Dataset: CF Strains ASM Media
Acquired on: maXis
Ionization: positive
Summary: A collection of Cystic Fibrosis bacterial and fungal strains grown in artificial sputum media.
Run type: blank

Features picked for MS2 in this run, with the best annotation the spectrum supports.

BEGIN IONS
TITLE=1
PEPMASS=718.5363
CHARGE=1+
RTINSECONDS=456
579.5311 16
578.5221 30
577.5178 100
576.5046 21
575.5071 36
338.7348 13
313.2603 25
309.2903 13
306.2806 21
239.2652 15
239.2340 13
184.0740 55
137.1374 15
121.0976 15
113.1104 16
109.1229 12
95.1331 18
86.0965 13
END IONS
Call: Ion formula C39H77NO8P+; adduct and structure open. Class: Glycerophospholipids.
Assigned peaks: 86.0965 = C5H12N+ | 306.2806 = C20H36NO+ | 575.5071 = C37H67O4+ (C2H10NO4P lost) | 577.5178 = C37H69O4+ (C2H8NO4P lost)

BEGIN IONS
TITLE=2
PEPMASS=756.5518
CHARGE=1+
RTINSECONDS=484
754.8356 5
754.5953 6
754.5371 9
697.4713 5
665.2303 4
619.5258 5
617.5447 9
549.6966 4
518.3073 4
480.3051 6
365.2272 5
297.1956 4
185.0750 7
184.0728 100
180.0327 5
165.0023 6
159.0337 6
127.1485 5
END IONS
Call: Lipid: PC 34:3 (C42H78NO8P, [M+H]+).
Assigned peaks: 127.1485 = C9H19+ | 480.3051 = C23H47NO7P+

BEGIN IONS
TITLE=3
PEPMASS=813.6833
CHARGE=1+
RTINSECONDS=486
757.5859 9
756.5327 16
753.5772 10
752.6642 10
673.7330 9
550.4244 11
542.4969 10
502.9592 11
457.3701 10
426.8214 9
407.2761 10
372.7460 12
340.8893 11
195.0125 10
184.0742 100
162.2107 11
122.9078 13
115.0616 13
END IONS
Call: [M+H]+ of SM 42:2;O2, C47H93N2O6P (rule-based lipid annotation). Sum composition; the individual chains are not resolved.
Assigned peaks: 550.4244 = C29H61NO6P+ | 673.7330 = C46H93N2+ (CHO6P lost)

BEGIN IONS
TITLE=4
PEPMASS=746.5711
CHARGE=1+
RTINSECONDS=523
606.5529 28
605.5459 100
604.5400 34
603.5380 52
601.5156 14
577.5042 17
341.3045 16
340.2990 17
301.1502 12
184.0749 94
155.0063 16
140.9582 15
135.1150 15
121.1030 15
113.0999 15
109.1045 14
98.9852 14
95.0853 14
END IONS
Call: Ion formula C41H81NO8P+; adduct and structure open. Class: Glycerophospholipids.
Assigned peaks: 95.0853 = C7H11+ | 98.9852 = H4O4P+ | 140.9582 = CH2O6P+ | 340.2990 = C24H38N+ | 341.3045 = C21H41O3+ | 603.5380 = C39H71O4+ (C2H10NO4P lost) | 604.5400 = C35H75NO4P+ (C6H6O4 lost)

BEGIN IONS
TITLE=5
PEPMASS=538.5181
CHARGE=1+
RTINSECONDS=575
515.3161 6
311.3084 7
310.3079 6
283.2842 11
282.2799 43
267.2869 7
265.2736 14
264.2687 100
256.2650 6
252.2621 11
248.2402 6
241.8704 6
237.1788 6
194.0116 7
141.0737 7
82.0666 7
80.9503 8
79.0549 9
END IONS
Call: [M+H]+ of Cer 18:1;O2/16:0, C34H67NO3 (rule-based lipid annotation).
Assigned peaks: 79.0549 = C6H7+ | 256.2650 = C16H34NO+ | 264.2687 = C18H34N+ | 282.2799 = C18H36NO+ | 310.3079 = C20H40NO+

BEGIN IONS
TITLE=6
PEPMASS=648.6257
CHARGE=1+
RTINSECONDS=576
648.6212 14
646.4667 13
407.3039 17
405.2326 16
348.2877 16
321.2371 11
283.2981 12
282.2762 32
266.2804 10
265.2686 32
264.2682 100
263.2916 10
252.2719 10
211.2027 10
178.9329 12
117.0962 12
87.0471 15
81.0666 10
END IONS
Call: Fragments are those of a ceramide. Mass fits Cer 18:1;O2/24:1, C42H81NO3, as [M+H]+. Double-bond positions are not determined.
Assigned peaks: 264.2682 = C18H34N+ | 283.2981 = C19H39O+ | 348.2877 = C22H38NO2+

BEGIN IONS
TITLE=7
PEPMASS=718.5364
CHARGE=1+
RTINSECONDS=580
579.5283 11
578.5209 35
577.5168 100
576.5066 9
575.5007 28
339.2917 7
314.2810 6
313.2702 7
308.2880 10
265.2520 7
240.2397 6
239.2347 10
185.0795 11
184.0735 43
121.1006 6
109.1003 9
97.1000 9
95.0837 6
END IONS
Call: Ion formula C39H77NO8P+; adduct and structure open. Class: Glycerophospholipids.
Assigned peaks: 97.1000 = C7H13+ | 109.1003 = C8H13+ | 121.1006 = C9H13+ | 265.2520 = C18H33O+ | 575.5007 = C37H67O4+ (C2H10NO4P lost) | 577.5168 = C37H69O4+ (C2H8NO4P lost)

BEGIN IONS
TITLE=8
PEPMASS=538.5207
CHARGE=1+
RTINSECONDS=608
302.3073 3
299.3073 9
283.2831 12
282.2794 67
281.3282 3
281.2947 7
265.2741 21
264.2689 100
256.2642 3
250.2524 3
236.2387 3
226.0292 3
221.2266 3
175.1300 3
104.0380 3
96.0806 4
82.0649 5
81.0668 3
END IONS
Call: Lipid: Cer 18:1;O2/16:0 (C34H67NO3, [M+H]+).
Assigned peaks: 82.0649 = C5H8N+ | 96.0806 = C6H10N+ | 264.2689 = C18H34N+ | 282.2794 = C18H36NO+

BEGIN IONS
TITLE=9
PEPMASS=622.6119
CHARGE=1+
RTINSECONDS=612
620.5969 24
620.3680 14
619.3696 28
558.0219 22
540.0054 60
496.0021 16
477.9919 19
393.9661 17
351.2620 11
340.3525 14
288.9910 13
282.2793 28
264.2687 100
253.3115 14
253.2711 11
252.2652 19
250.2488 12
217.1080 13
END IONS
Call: Cer 18:1;O2/22:0, C40H79NO3, [M+H]+; ceramide by its class-specific fragments.
Assigned peaks: 264.2687 = C18H34N+ | 282.2793 = C18H36NO+

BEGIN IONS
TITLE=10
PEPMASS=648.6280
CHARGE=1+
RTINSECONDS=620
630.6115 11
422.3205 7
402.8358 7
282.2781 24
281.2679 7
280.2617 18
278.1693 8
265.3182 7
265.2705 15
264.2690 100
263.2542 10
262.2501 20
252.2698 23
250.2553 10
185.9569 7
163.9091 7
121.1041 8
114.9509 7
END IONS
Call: Lipid: Cer 18:1;O2/24:1 (C42H81NO3, [M+H]+).
Assigned peaks: 252.2698 = C17H34N+ | 264.2690 = C18H34N+ | 280.2617 = C18H34NO+ | 282.2781 = C18H36NO+

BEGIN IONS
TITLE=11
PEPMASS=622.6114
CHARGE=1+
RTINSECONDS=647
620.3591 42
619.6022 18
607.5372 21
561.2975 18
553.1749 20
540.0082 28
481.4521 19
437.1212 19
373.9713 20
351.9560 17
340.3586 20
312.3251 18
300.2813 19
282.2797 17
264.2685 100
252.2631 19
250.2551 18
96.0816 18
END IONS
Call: [M+H]+ of Cer 18:1;O2/22:0, C40H79NO3 (rule-based lipid annotation).
Assigned peaks: 96.0816 = C6H10N+ | 250.2551 = C17H32N+ | 264.2685 = C18H34N+ | 282.2797 = C18H36NO+ | 312.3251 = C20H42NO+ | 340.3586 = C22H46NO+

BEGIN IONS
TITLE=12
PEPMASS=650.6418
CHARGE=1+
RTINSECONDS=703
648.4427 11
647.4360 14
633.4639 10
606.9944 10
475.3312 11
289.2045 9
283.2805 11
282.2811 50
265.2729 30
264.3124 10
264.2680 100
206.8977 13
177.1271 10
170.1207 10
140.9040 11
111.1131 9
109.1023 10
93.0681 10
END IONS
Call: Level 3: Cer 18:1;O2/24:0 | C42H83NO3 | [M+H]+.
Assigned peaks: 109.1023 = C8H13+ | 177.1271 = C12H17O+ | 264.2680 = C18H34N+ | 282.2811 = C18H36NO+

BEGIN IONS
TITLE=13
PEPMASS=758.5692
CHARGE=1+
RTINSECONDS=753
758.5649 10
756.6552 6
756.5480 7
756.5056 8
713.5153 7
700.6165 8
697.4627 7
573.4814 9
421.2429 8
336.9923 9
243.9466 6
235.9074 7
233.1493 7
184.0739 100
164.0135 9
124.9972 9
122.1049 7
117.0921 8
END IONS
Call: Level 3: PC 34:2 | C42H80NO8P | [M+H]+. Sum composition; the individual chains are not resolved.
Assigned peaks: 117.0921 = C6H13O2+ | 713.5153 = C40H74O8P+ (C2H7N lost) | 758.5649 = C42H81NO8P+ precursor

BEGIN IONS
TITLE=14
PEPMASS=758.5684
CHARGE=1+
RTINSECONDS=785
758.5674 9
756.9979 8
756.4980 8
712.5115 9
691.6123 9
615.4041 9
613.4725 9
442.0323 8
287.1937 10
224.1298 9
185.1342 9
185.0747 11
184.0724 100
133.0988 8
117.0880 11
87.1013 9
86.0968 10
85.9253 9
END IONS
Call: C42H81NO8P+; most likely C42H80NO8P as [M+H]+. No structure assigned. Class: Glycerophospholipids.
Assigned peaks: 86.0968 = C5H12N+ | 224.1298 = C12H18NO3+ | 615.4041 = C33H60O8P+ (C9H21N lost) | 758.5674 = C42H81NO8P+ precursor

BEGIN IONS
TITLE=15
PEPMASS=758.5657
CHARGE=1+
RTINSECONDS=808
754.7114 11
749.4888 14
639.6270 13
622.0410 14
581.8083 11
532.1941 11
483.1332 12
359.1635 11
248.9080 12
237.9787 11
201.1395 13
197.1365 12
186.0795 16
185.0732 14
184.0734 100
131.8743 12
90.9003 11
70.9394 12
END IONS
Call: Fragments are those of a phosphatidylcholine. Mass fits PC 34:2, C42H80NO8P, as [M+H]+. Only the total of carbons and double bonds is known.
